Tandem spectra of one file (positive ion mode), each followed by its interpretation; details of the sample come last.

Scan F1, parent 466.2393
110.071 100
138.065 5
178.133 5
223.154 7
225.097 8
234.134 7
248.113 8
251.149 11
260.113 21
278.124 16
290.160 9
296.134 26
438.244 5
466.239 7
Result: Ion C20H32N7O6+, likely [M+H]+ of C20H31N7O6; structure open. Likely class: Carboxylic acids and derivatives. Estimated probability 0.95. Retention time: 518 s.
Annotated peaks: 110.071: C5H8N3+ | 138.065: C6H8N3O+ | 178.133: C10H16N3+ | 223.154: C11H19N4O+ | 225.097: C9H13N4O3+ | 234.134: C11H16N5O+ | 248.113: C11H14N5O2+ | 251.149: C12H19N4O2+ | 260.113: C12H14N5O2+ | 296.134: C14H20N2O5+• | 438.244: C19H32N7O5+ (loss of CO) | 466.239: C20H32N7O6+ precursor

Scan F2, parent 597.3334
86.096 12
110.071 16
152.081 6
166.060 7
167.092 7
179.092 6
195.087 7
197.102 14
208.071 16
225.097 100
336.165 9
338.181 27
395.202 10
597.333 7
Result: Ion C26H45N8O8+, likely [M+H]+ of C26H44N8O8; structure open. Likely class: Polypeptides. Estimated probability 0.92. Retention time: 519 s.
Annotated peaks: 86.096: C5H12N+ | 110.071: C5H8N3+ | 152.081: C7H10N3O+ | 166.060: C7H8N3O2+ | 167.092: C7H11N4O+ | 179.092: C8H11N4O+ | 195.087: C8H11N4O2+ | 197.102: C8H13N4O2+ | 208.071: C9H10N3O3+ | 225.097: C9H13N4O3+ | 338.181: C17H26N2O5+• | 597.333: C26H45N8O8+ precursor

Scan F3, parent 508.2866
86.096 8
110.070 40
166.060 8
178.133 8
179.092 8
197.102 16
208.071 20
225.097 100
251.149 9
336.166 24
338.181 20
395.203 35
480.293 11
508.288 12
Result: Ion C23H38N7O6+, likely [M+H]+ of C23H37N7O6; structure open. Estimated probability 0.95. Retention time: 524 s.
Annotated peaks: 86.096: C5H12N+ | 110.070: C5H8N3+ | 166.060: C7H8N3O2+ | 178.133: C10H16N3+ | 179.092: C8H11N4O+ | 197.102: C8H13N4O2+ | 208.071: C9H10N3O3+ | 225.097: C9H13N4O3+ | 251.149: C12H19N4O2+ | 336.166: C17H24N2O5+• | 338.181: C17H26N2O5+• | 508.288: C23H38N7O6+ precursor

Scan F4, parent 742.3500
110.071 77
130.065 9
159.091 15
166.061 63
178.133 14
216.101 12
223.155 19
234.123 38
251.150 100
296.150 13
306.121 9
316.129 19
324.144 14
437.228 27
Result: Ion C34H48N9O10+, likely [M+H]+ of C34H47N9O10; structure open. Likely class: Polypeptides. Estimated probability 0.98. Retention time: 538 s.
Annotated peaks: 110.071: C5H8N3+ | 130.065: C9H8N+ | 159.091: C10H11N2+ | 166.061: C7H8N3O2+ | 178.133: C10H16N3+ | 216.101: C13H14NO2+ | 251.150: C14H21NO3+• | 306.121: C18H16N3O2+ | 316.129: C17H14N7+ | 324.144: C17H18N5O2+

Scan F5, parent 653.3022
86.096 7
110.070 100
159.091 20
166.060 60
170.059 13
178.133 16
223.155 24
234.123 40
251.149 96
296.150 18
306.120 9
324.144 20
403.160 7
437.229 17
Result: Ion C31H41N8O8+, likely [M+H]+ of C31H40N8O8; structure open. Estimated probability 0.91. Retention time: 540 s.
Annotated peaks: 86.096: C5H12N+ | 110.070: C5H8N3+ | 159.091: C10H11N2+ | 166.060: C7H8N3O2+ | 170.059: C11H8NO+ | 178.133: C10H16N3+ | 223.155: C11H19N4O+ | 234.123: C12H16N3O2+ | 251.149: C12H19N4O2+ | 296.150: C18H20N2O2+• | 324.144: C17H18N5O2+ | 403.160: C20H19N8O2+

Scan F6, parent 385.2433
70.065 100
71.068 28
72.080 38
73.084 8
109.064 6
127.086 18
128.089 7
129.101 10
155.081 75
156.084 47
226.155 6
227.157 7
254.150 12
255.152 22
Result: Ion C18H33N4O5+, likely [M+H]+ of C18H32N4O5; structure open. Likely class: Polypeptides. Estimated probability 0.94. Retention time: 541 s.
Annotated peaks: 70.065: C4H8N+ | 72.080: C4H10N+ | 109.064: C7H9O+ | 127.086: C6H11N2O+ | 129.101: C6H13N2O+ | 155.081: C7H11N2O2+ | 254.150: C14H22O4+•
Chance of each structure for C18H32N4O5 [M+H]+: CC(C)CC(NC(=O)C(NC(=O)CNC(=O)C1CCCN1)C(C)C)C(=O)O (in silico) 10% | CCC(C)C(NC(=O)C(NC(=O)CNC(=O)C1CCCN1)C(C)C)C(=O)O (in silico) 7% | other 83%

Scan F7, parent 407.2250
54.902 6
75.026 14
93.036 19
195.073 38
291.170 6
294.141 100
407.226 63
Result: Ion C18H32N4NaO5+, likely [M+Na]+ of C18H32N4O5; structure open. Likely class: Polypeptides. This ion alone may not settle the call. Estimated probability 0.93. Retention time: 543 s.
Annotated peaks: 195.073: C7H12N2NaO3+ | 407.226: C18H32N4NaO5+ precursor

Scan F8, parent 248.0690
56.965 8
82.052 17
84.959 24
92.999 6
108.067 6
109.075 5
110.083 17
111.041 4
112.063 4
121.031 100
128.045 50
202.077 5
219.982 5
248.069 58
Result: [M+H]+, C8H13N3O4S, CCS(=O)(=O)CCn1c([N+](=O)[O-])cnc1C, tinidazole [level 2] Regioisomers cannot be ruled out by MS2. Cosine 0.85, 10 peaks. Retention time: 545 s.
Annotated peaks: 92.999: C2H5O2S+ | 109.075: C6H9N2+ | 121.031: C4H9O2S+ (piece *CCS(=O)(=O)CC) | 128.045: C4H6N3O2+ (piece *n1c([N+](=O)[O-])cnc1C) | 248.069: C8H14N3O4S+ precursor

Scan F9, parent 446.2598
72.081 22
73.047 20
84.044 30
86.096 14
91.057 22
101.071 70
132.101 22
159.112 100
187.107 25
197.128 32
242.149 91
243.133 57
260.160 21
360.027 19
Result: Ion C19H36N5O7+, likely [M+H]+ of C19H35N5O7; structure open. Likely class: Carboxylic acids and derivatives. Estimated probability 0.96. Retention time: 571 s.
Annotated peaks: 72.081: C4H10N+ | 84.044: C4H6NO+ | 86.096: C5H12N+ | 101.071: C4H9N2O+ | 132.101: C6H14NO2+ | 159.112: C7H15N2O2+ | 187.107: C8H15N2O3+ | 197.128: C10H17N2O2+ | 242.149: C11H20N3O3+ | 243.133: C11H19N2O4+
Chance of each structure for C19H35N5O7 [M+H]+: CC(C)CC(NC(=O)C(CCC(N)=O)NC(=O)C(NC(=O)C(N)CO)C(C)C)C(=O)O (in silico) 11% | other 89%

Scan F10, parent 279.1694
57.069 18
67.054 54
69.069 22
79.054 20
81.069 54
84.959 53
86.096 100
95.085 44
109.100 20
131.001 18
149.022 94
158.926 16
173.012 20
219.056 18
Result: Ion C15H23N2O3+, likely [M+H]+ of C15H22N2O3; structure open. Estimated probability 0.99. Retention time: 573 s.
Annotated peaks: 57.069: C4H9+ | 67.054: C5H7+ | 69.069: C5H9+ | 79.054: C6H7+ | 81.069: C6H9+ | 86.096: C5H12N+ | 95.085: C7H11+ | 109.100: C8H13+ | 149.022: C8H5O3+

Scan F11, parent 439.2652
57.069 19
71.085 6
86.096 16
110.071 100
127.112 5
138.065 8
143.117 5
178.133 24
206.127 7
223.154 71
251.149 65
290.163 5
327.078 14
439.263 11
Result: Ion C20H35N6O5+, likely [M+H]+ of C20H34N6O5; structure open. Likely class: Polypeptides. Estimated probability 0.98. Retention time: 581 s.
Annotated peaks: 57.069: C4H9+ | 71.085: C5H11+ | 86.096: C5H12N+ | 110.071: C5H8N3+ | 127.112: C8H15O+ | 138.065: C6H8N3O+ | 143.117: C7H15N2O+ | 178.133: C10H16N3+ | 206.127: C11H16N3O+ | 223.154: C11H19N4O+ | 251.149: C12H19N4O2+ | 290.163: C19H20N3+ | 439.263: C20H35N6O5+ precursor

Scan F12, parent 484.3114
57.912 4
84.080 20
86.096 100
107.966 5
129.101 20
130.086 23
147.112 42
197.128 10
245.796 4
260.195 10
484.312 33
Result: Ion formula C23H42N5O6+; adduct and structure open. Likely class: Polypeptides. Estimated probability 0.98. Retention time: 589 s.
Annotated peaks: 84.080: C5H10N+ | 86.096: C5H12N+ | 129.101: C6H13N2O+ | 130.086: C6H12NO2+ | 147.112: C6H15N2O2+ | 197.128: C10H17N2O2+ | 260.195: C12H26N3O3+ | 484.312: C23H42N5O6+ precursor

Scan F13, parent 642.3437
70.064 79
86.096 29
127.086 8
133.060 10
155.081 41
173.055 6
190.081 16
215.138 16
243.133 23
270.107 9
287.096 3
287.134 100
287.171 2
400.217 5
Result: Ion C28H48N7O10+, likely [M+H]+ of C28H47N7O10; structure open. Estimated probability 0.96. Retention time: 597 s.
Annotated peaks: 70.064: C4H8N+ | 86.096: C5H12N+ | 127.086: C6H11N2O+ | 133.060: C4H9N2O3+ | 155.081: C7H11N2O2+ | 190.081: C6H12N3O4+ | 215.138: C10H19N2O3+ | 243.133: C11H19N2O4+ | 287.134: C11H19N4O5+ | 400.217: C17H30N5O6+

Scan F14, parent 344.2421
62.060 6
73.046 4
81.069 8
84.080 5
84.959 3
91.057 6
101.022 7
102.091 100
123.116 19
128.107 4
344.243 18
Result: Ion C18H34NO5+, likely [M+H]+ of C18H33NO5; structure open. Estimated probability 0.96. Retention time: 600 s.
Annotated peaks: 62.060: C2H8NO+ | 81.069: C6H9+ | 84.080: C5H10N+ | 101.022: C4H5O3+ | 102.091: C5H12NO+ | 123.116: C9H15+ | 128.107: C7H14NO+ | 344.243: C18H34NO5+ precursor

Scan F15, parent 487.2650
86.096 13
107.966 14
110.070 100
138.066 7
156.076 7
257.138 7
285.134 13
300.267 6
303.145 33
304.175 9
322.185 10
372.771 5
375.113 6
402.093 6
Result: Ion C24H35N6O5+, likely [M+H]+ of C24H34N6O5; structure open. Likely class: Polypeptides. Estimated probability 0.98. Retention time: 606 s.
Annotated peaks: 86.096: C5H12N+ | 110.070: C5H8N3+ | 156.076: C6H10N3O2+ | 257.138: C14H17N4O+ | 285.134: C17H19NO3+• | 300.267: C21H34N+ | 303.145: C17H21NO4+• | 304.175: C15H22N5O2+ | 322.185: C15H24N5O3+
Chance of each structure for C24H34N6O5 [M+H]+: CC(C)CC(NC(=O)C(C)N)C(=O)NC(Cc1cnc[nH]1)C(=O)NC(Cc1ccccc1)C(=O)O (in silico) 9% | CCC(C)C(NC(=O)C(C)N)C(=O)NC(Cc1cnc[nH]1)C(=O)NC(Cc1ccccc1)C(=O)O (in silico) 7% | other 84%

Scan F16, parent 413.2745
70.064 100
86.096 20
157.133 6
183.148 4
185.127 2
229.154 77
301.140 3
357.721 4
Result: Ion C20H37N4O5+, likely [M+H]+ of C20H36N4O5; structure open. Likely class: Polypeptides. Estimated probability 0.99. Retention time: 622 s.
Annotated peaks: 70.064: C4H8N+ | 86.096: C5H12N+ | 157.133: C8H17N2O+ | 183.148: C10H19N2O+ | 229.154: C11H21N2O3+

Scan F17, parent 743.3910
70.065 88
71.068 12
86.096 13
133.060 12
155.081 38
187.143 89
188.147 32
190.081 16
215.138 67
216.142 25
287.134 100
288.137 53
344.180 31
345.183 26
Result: Ion C32H55N8O12+, likely [M+H]+ of C32H54N8O12; structure open. Likely class: Carboxylic acids and derivatives. Estimated probability 0.95. Retention time: 624 s.
Annotated peaks: 70.065: C4H8N+ | 86.096: C5H12N+ | 133.060: C4H9N2O3+ | 155.081: C7H11N2O2+ | 187.143: C9H19N2O2+ | 215.138: C10H19N2O3+ | 288.137: C20H18NO+

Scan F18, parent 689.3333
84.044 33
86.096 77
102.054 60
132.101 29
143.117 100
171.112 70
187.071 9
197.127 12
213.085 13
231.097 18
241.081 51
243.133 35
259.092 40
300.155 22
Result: Ion C29H49N6O13+, likely [M+H]+ of C29H48N6O13; structure open. Estimated probability 0.98. Retention time: 642 s.
Annotated peaks: 84.044: C4H6NO+ | 86.096: C5H12N+ | 102.054: C4H8NO2+ | 132.101: C6H14NO2+ | 143.117: C7H15N2O+ | 171.112: C8H15N2O2+ | 197.127: C10H17N2O2+ | 213.085: C9H13N2O4+

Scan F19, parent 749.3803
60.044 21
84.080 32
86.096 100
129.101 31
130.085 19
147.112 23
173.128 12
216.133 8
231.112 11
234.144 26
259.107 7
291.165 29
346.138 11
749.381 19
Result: Ion C34H53N8O11+, likely [M+H]+ of C34H52N8O11; structure open. Likely class: Polypeptides. Estimated probability 0.94. Retention time: 644 s.
Annotated peaks: 60.044: C2H6NO+ | 84.080: C5H10N+ | 86.096: C5H12N+ | 129.101: C6H13N2O+ | 130.085: C6H12NO2+ | 147.112: C6H15N2O2+ | 173.128: C8H17N2O2+ | 216.133: C9H18N3O3+ | 231.112: C13H15N2O2+ | 749.381: C34H53N8O11+ precursor

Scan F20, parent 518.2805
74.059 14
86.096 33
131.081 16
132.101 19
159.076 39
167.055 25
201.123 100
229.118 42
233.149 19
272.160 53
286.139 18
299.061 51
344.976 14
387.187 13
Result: Ion C22H40N5O9+, likely [M+H]+ of C22H39N5O9; structure open. Likely class: Polypeptides. Estimated probability 0.99. Retention time: 653 s.
Annotated peaks: 74.059: C3H8NO+ | 86.096: C5H12N+ | 131.081: C5H11N2O2+ | 132.101: C6H14NO2+ | 159.076: C6H11N2O3+ | 201.123: C9H17N2O3+ | 286.139: C14H22O6+• | 299.061: C12H13NO8+•

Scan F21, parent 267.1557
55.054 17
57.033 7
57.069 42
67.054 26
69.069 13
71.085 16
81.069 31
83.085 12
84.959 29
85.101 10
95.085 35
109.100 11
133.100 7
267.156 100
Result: Ion formula C11H19N6O2+; adduct and structure open. May be an in-source fragment. Estimated probability 0.96. Retention time: 653 s.
Annotated peaks: 55.054: C4H7+ | 57.033: C3H5O+ | 57.069: C4H9+ | 67.054: C5H7+ | 69.069: C5H9+ | 71.085: C5H11+ | 81.069: C6H9+ | 83.085: C6H11+ | 85.101: C6H13+ | 95.085: C7H11+ | 267.156: C11H19N6O2+ precursor

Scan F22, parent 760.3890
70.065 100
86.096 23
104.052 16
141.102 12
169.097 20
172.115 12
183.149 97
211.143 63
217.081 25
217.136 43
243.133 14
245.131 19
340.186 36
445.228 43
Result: Ion C33H58N7O11S+, likely [M+H]+ of C33H57N7O11S; structure open. Likely class: Polypeptides. Estimated probability 0.97. Retention time: 656 s.
Annotated peaks: 70.065: C4H8N+ | 86.096: C5H12N+ | 104.052: C4H10NS+ | 141.102: C7H13N2O+ | 169.097: C8H13N2O2+ | 172.115: C9H18NS+ | 183.149: C10H19N2O+ | 211.143: C11H19N2O2+ | 217.136: C10H21N2OS+ | 340.186: C17H22N7O+

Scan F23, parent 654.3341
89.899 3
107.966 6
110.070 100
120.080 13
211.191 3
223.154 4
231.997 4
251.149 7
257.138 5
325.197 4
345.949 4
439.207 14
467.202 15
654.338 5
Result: Ion C31H44N9O7+, likely [M+H]+ of C31H43N9O7; structure open. Likely class: Polypeptides. Estimated probability 0.99. Retention time: 660 s.
Annotated peaks: 110.070: C5H8N3+ | 120.080: C8H10N+ | 223.154: C11H19N4O+ | 251.149: C12H19N4O2+ | 257.138: C14H17N4O+ | 654.338: C31H44N9O7+ precursor
Chance of each structure for C31H43N9O7 [M+H]+: CC(C)CC(NC(=O)C(Cc1cnc[nH]1)NC(=O)C(Cc1ccccc1)NC(=O)C(C)NC(=O)C1CCC(=O)N1)C(=O)NCC(N)=O (in silico) 12% | CCC(C)C(NC(=O)C(Cc1cnc[nH]1)NC(=O)C(Cc1ccccc1)NC(=O)C(C)NC(=O)C1CCC(=O)N1)C(=O)NCC(N)=O (in silico) 3% | other 85%

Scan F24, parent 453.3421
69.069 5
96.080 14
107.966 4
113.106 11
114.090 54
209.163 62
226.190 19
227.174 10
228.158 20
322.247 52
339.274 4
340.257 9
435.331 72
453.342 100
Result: Ion formula C24H45N4O4+; adduct and structure open. Likely class: Lactams. Estimated probability 0.99. Retention time: 663 s.
Annotated peaks: 69.069: C5H9+ | 96.080: C6H10N+ | 113.106: C6H13N2+ | 114.090: C6H12NO+ | 209.163: C12H21N2O+ | 226.190: C12H24N3O+ | 227.174: C12H23N2O2+ | 228.158: C12H22NO3+ | 322.247: C18H32N3O2+ | 339.274: C18H35N4O2+ | 340.257: C18H34N3O3+ | 435.331: C24H43N4O3+ (loss of H2O) | 453.342: C24H45N4O4+ precursor

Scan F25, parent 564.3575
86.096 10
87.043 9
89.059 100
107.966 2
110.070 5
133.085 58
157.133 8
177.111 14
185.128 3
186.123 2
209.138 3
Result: Ion formula C24H54NO13+; adduct and structure open. Likely class: Organooxygen compounds. Estimated probability 1.00. Retention time: 666 s.
Annotated peaks: 87.043: C4H7O2+ | 89.059: C4H9O2+ | 133.085: C6H13O3+ | 177.111: C8H17O4+

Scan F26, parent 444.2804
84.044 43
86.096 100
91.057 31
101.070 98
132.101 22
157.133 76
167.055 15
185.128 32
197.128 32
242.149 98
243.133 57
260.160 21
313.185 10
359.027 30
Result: Ion C20H38N5O6+, likely [M+H]+ of C20H37N5O6; structure open. Estimated probability 0.99. Retention time: 670 s.
Annotated peaks: 84.044: C4H6NO+ | 86.096: C5H12N+ | 101.070: C4H9N2O+ | 132.101: C6H14NO2+ | 157.133: C8H17N2O+ | 185.128: C9H17N2O2+ | 197.128: C10H17N2O2+ | 242.149: C11H20N3O3+ | 243.133: C11H19N2O4+ | 313.185: C14H25N4O4+

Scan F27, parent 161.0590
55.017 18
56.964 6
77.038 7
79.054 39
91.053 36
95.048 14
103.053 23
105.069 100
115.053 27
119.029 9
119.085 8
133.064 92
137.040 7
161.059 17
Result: Ion formula C10H9O2+; adduct and structure open. Estimated probability 1.00. Retention time: 684 s.
Annotated peaks: 55.017: C3H3O+ | 77.038: C6H5+ (loss of C4H4O2) | 79.054: C6H7+ (loss of C4H2O2) | 91.053: C7H7+ (loss of C3H2O2) | 95.048: C6H7O+ (loss of C4H2O) | 103.053: C8H7+ (loss of C2H2O2) | 105.069: C8H9+ (loss of C2O2) | 115.053: C9H7+ (loss of CH2O2) | 133.064: C9H9O+ (loss of CO) | 161.059: C10H9O2+ precursor

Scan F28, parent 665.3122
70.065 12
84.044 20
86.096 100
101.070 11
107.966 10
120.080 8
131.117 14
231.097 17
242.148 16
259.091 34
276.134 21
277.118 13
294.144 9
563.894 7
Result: Ion C30H45N6O11+, likely [M+H]+ of C30H44N6O11; structure open. Likely class: Carboxylic acids and derivatives. Estimated probability 0.98. Retention time: 685 s.
Annotated peaks: 70.065: C4H8N+ | 84.044: C4H6NO+ | 86.096: C5H12N+ | 101.070: C4H9N2O+ | 120.080: C8H10N+ | 131.117: C6H15N2O+ | 231.097: C10H11N6O+ | 242.148: C11H20N3O3+ | 276.134: C16H20O4+• | 277.118: C15H13N6+
Chance of each structure for C30H44N6O11 [M+H]+: CC(C)CC(NC(=O)C(CCC(=O)O)NC(=O)C(N)CCC(=O)O)C(=O)NC(CCC(N)=O)C(=O)NC(Cc1ccccc1)C(=O)O (in silico) 15% | other 85%

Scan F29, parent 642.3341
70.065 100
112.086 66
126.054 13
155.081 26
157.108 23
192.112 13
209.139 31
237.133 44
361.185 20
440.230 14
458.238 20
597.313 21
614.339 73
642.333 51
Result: Ion C30H44N9O7+, likely [M+H]+ of C30H43N9O7; structure open. Likely class: Carboxylic acids and derivatives. Estimated probability 0.98. Retention time: 697 s.
Annotated peaks: 70.065: C4H8N+ | 112.086: C5H10N3+ | 126.054: C6H8NO2+ | 155.081: C7H11N2O2+ | 157.108: C6H13N4O+ | 192.112: C10H14N3O+ | 209.139: C10H17N4O+ | 237.133: C11H17N4O2+ | 458.238: C23H32N5O5+ | 642.333: C30H44N9O7+ precursor

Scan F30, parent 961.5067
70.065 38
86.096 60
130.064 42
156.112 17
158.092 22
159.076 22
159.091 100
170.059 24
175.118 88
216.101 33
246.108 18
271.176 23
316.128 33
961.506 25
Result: Ion C43H69N12O13+, likely [M+H]+ of C43H68N12O13; structure open. Likely class: Polypeptides. Estimated probability 0.92. Retention time: 701 s.
Annotated peaks: 70.065: C4H8N+ | 86.096: C5H12N+ | 130.064: C9H8N+ | 156.112: C7H14N3O+ | 158.092: C6H12N3O2+ | 159.076: C6H11N2O3+ | 159.091: C10H11N2+ | 170.059: C11H8NO+ | 175.118: C6H15N4O2+ | 216.101: C13H14NO2+ | 316.128: C17H14N7+ | 961.506: C43H69N12O13+ precursor

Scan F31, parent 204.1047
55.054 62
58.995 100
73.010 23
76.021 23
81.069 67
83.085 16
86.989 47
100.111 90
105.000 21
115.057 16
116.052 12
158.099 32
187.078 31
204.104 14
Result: Ion formula C9H18NO2S+; adduct and structure open. Estimated probability 1.00. Retention time: 701 s.
Annotated peaks: 55.054: C4H7+ | 58.995: C2H3S+ | 73.010: C3H5S+ | 76.021: C2H6NS+ | 81.069: C6H9+ | 83.085: C6H11+ | 86.989: C3H3OS+ | 100.111: C6H14N+ | 105.000: C3H5O2S+ (loss of C6H13N) | 115.057: C6H11S+ (loss of C3H7NO2) | 116.052: C5H10NS+ (loss of C4H8O2) | 158.099: C8H16NS+ (loss of CH2O2) | 187.078: C9H15O2S+ (loss of NH3) | 204.104: C9H18NO2S+ precursor

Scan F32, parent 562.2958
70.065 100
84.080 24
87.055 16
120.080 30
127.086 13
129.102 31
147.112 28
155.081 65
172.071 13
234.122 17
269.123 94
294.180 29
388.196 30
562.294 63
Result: Ion C26H40N7O7+, likely [M+H]+ of C26H39N7O7; structure open. Likely class: Polypeptides. Estimated probability 1.00. Retention time: 710 s.
Annotated peaks: 70.065: C4H8N+ | 84.080: C5H10N+ | 87.055: C3H7N2O+ | 120.080: C8H10N+ | 127.086: C6H11N2O+ | 129.102: C6H13N2O+ | 147.112: C6H15N2O2+ | 155.081: C7H11N2O2+ | 172.071: C6H10N3O3+ | 234.122: C12H16N3O2+ | 269.123: C11H17N4O4+ | 294.180: C15H24N3O3+ | 388.196: C19H26N5O4+ | 562.294: C26H40N7O7+ precursor
Chance of each structure for C26H39N7O7 [M+H]+: NCCCCC(NC(=O)C(Cc1ccccc1)NC(=O)C(CC(N)=O)NC(=O)CNC(=O)C1CCCN1)C(=O)O (in silico) 22% | other 78%

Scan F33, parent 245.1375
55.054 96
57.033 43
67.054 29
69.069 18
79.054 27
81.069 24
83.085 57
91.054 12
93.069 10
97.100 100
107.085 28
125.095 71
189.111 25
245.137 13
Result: Ion formula C12H21O5+; adduct and structure open. Estimated probability 1.00. Retention time: 715 s.
Annotated peaks: 55.054: C4H7+ | 57.033: C3H5O+ | 67.054: C5H7+ | 69.069: C5H9+ | 79.054: C6H7+ | 81.069: C6H9+ | 83.085: C6H11+ | 91.054: C7H7+ | 93.069: C7H9+ | 97.100: C7H13+ | 107.085: C8H11+ | 125.095: C8H13O+ | 189.111: C9H17O4+ (loss of C3H4O) | 245.137: C12H21O5+ precursor

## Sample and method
Species: Homo sapiens
Instrument: Orbitrap Fusion Lumos
Group: suite 3 material C
Method: C18 HSS T3, positive mode
Material: plasma (NIST RM 8231 suite)
Extract: cold ethanol protein precipitation
Data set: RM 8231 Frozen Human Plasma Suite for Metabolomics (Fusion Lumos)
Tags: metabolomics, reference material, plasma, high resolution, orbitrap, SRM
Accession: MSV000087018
